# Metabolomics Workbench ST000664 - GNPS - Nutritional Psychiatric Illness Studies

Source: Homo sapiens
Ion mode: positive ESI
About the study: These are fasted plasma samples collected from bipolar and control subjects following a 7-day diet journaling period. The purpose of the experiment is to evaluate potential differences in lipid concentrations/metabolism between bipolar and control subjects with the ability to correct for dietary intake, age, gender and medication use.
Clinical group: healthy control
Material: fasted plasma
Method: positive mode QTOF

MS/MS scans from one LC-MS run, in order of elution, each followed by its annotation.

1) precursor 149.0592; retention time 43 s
strong (>30%): 77.040 [C6H5+ (loss of C3H4O2)] 105.034 [C7H5O+ (loss of C2H4O)] 149.060 [C9H9O2+ (precursor)]
medium (5-30%): 51.026
weak (<5%): 50.018 53.041 65.041 121.029
Call: Ion formula C9H9O2+; adduct and structure open.
Candidates, with the chance of each: 2-Hydroxyethyl benzoate, O=C(OCCO)c1ccccc1 as [M+H-H2O]+, p=39%; 2-phenyl-1,3-dioxolan-2-ol, OC1(c2ccccc2)OCCO1 as [M+H-H2O]+, p=6%; Vinyl benzoate, C=COC(=O)c1ccccc1 as [M+H]+, p=6%; Cinnamic acid, O=C(O)C=Cc1ccccc1 as [M+H]+, p=4%; something else, p=45%

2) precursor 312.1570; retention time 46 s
strong (>30%): 141.070 [C11H9+] 169.065 [C12H9O+] 227.070 [C14H11O3+ (loss of C5H11N)] 312.161 [C19H22NO3+ (precursor)]
medium (5-30%): 69.072 112.077 115.056 131.048 [C9H7O+] 161.059 [C10H9O2+] 197.060 [C13H9O2+] 199.077 [C13H11O2+] 295.185
weak (<5%): 84.082 118.088 161.095 164.120 168.055 189.123 225.201 277.214 295.193 295.222
Call: Ion formula C19H22NO3+; adduct and structure open. Likely class: Benzodioxoles.

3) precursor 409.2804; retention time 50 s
strong (>30%): 308.196 [C16H26N3O3+] 392.255 [C21H34N3O4+ (loss of NH3)]
medium (5-30%): 207.112 [C11H15N2O2+] 374.244 [C21H32N3O3+ (loss of H2O + NH3)] 409.279 [C21H37N4O4+ (precursor)]
weak (<5%): 57.072 224.142
Call: Ion formula probably C21H37N4O4+.

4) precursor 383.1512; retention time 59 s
strong (>30%): 383.152 [C22H24ClN2O2+ (precursor)]
medium (5-30%): 259.139 267.084 337.112 [C20H18ClN2O+ (loss of C2H6O)]
weak (<5%): 59.064 231.113 246.129 [C18H16N+] 248.089 253.084 258.131 266.069 279.081 280.090 [C18H15ClN+] 281.095 [C18H16ClN+•] 281.107 [C14H18ClN2O2+] 282.104 [C18H17ClN+] 292.080 294.107 [C19H17ClN+ (loss of C3H7NO2)] 302.139 311.122 322.986 339.168
Call: Likely formula C22H23ClN2O2 ([M+H]+, ion C22H24ClN2O2+). Likely class: Benzazepines.

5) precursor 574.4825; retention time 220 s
strong (>30%): 557.455 [C36H61O4+ (loss of NH3)]
medium (5-30%): 277.217 [C18H29O2+] 279.233 [C18H31O2+] 473.364 [C30H49O4+] 539.434
weak (<5%): 95.086 149.128 173.130 227.137 291.231 295.227 369.301 373.307 455.365 487.375 521.433 [C36H57O2+ (loss of 2 H2O + NH3)] 539.467 556.439
Call: Ion formula probably C36H64NO4+.
Candidates for C36H60O4 [M+NH4]+, with the chance of each: CCC=CCC=CCC=CCCCCCCCC(=O)OC(CCCCCCC=CCC=CCCCCC)C(=O)O, p=6%; something else, p=94%

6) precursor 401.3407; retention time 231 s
strong (>30%): 401.341 [C27H45O2+ (precursor)]
medium (5-30%): 383.330 [C27H43O+ (loss of H2O)]
weak (<5%): 97.066 [C6H9O+] 109.102 119.086 121.065 [C8H9O+] 121.100 123.117 147.116 [C11H15+] 149.095 159.115 161.134 173.133 [C13H17+] 177.127 [C12H17O+] 207.214 215.142 [C15H19O+] 229.159 257.189 [C18H25O+] 270.199 271.208 325.290 [C24H37+ (loss of C3H8O2)] 365.317
Call: Ion formula C27H45O2+; adduct and structure open. Likely class: Steroids and steroid derivatives.

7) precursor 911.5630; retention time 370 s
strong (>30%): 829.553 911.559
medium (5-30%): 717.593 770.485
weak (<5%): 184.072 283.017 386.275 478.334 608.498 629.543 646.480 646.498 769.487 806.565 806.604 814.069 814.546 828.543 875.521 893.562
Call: [M+Na]+ of PI 38:3, C47H85O13P. This ion alone may not settle the call.

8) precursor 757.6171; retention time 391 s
strong (>30%): 184.073 [C5H15NO4P+]
weak (<5%): 185.076
Call: Likely formula C43H85N2O6P ([M+H]+, ion C43H86N2O6P+). Likely class: Sphingolipids.

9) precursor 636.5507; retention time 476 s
strong (>30%): 601.515 [C39H69O4+ (loss of H2O + NH3)] 636.554 [C39H74NO5+ (precursor)]
medium (5-30%): 313.276 [C22H35N+•] 337.273 [C21H37O3+] 339.288 [C21H39O3+] 619.524
weak (<5%): 335.255 341.302 363.292
Call: Likely formula C39H70O5 ([M+NH4]+, ion C39H74NO5+). Likely class: Glycerolipids.

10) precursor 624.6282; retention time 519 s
strong (>30%): 606.616 [C40H80NO2+ (loss of H2O)] 624.626 [C40H82NO3+ (precursor)]
medium (5-30%): 266.283 [C18H36N+] 284.294 [C18H38NO+] 340.357 [C22H46NO+]
weak (<5%): 302.304 588.603
Call: [M+H]+ of Cer 40:0;O2, C40H81NO3.

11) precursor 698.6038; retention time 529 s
strong (>30%): 369.351 [C27H45+] 698.606 [C45H80NO4+ (precursor)]
medium (5-30%): 370.355 371.359 663.571 [C45H75O3+ (loss of H2O + NH3)] 681.573
weak (<5%): 147.117 161.133 243.211 295.225 645.559 [C45H73O2+ (loss of 2 H2O + NH3)]
Call: Likely formula C45H76O4 ([M+NH4]+, ion C45H80NO4+). Likely class: Steroids and steroid derivatives.

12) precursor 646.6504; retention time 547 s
strong (>30%): 646.649 [C43H84NO2+ (precursor)]
medium (5-30%): 278.284 [C19H36N+] 628.637 [C43H82NO+ (loss of H2O)]
weak (<5%): 259.062 264.268 [C18H34N+] 266.286 280.304 282.273 292.300 296.292 296.314 368.393 369.352 370.357 382.409 441.286 453.097 616.626 629.480 629.615 644.596 644.641
Call: Likely formula C43H85NO3 ([M+H-H2O]+, ion C43H84NO2+).

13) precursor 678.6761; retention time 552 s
strong (>30%): 660.665 [C44H86NO2+ (loss of H2O)] 678.675 [C44H88NO3+ (precursor)]
medium (5-30%): 264.269 [C18H34N+] 278.284 [C19H36N+] 369.347 580.536
weak (<5%): 282.283 293.214 310.309 368.389 642.634 642.665 643.631 661.525 661.554
Call: Likely formula C44H87NO3 ([M+H]+, ion C44H88NO3+). Likely class: Sphingolipids.

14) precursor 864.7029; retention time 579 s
strong (>30%): 864.709 [C55H94NO6+ (precursor)]
medium (5-30%): 519.440 [C33H59O4+] 543.435 565.479 [C35H65O5+] 577.516 [C37H69O4+] 591.498 [C37H67O5+] 599.499 [C39H67O4+] 847.685 [C55H91O6+ (loss of NH3)] 847.729
weak (<5%): 517.424 [C33H57O4+] 549.493 551.498 567.432 [C36H57NO4+•] 575.500 [C37H67O4+] 597.492 [C39H65O4+] 623.501 [C41H67O4+] 625.510 649.518 [C43H69O4+] 779.613 782.553 806.570 806.629 [C51H84NO6+ (loss of C4H10)]
Call: Ion formula probably C55H94NO6+.

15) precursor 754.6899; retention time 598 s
strong (>30%): 481.425 [C30H57O4+] 509.455 [C32H61O4+] 754.686 [C46H92NO6+ (precursor)]
medium (5-30%): 467.408 [C29H55O4+] 495.438 [C31H59O4+] 523.472 [C33H63O4+] 537.479 565.518 [C36H69O4+]
weak (<5%): 469.272 481.391 537.505 551.502 [C35H67O4+] 551.519 579.545 613.542
Call: Ion formula C46H92NO6+; adduct and structure open. Likely class: Glycerolipids.

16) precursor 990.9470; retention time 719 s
strong (>30%): 577.517 [C37H69O4+] 605.549 [C39H73O4+] 689.641 [C45H85O4+] 691.657 [C45H87O4+] 717.672 [C47H89O4+]
medium (5-30%): 603.024 633.581 [C41H77O4+] 661.613 [C43H81O4+] 719.685 797.055
weak (<5%): 663.628 [C43H83O4+] 703.660
Call: Ion formula probably C63H124NO6+.
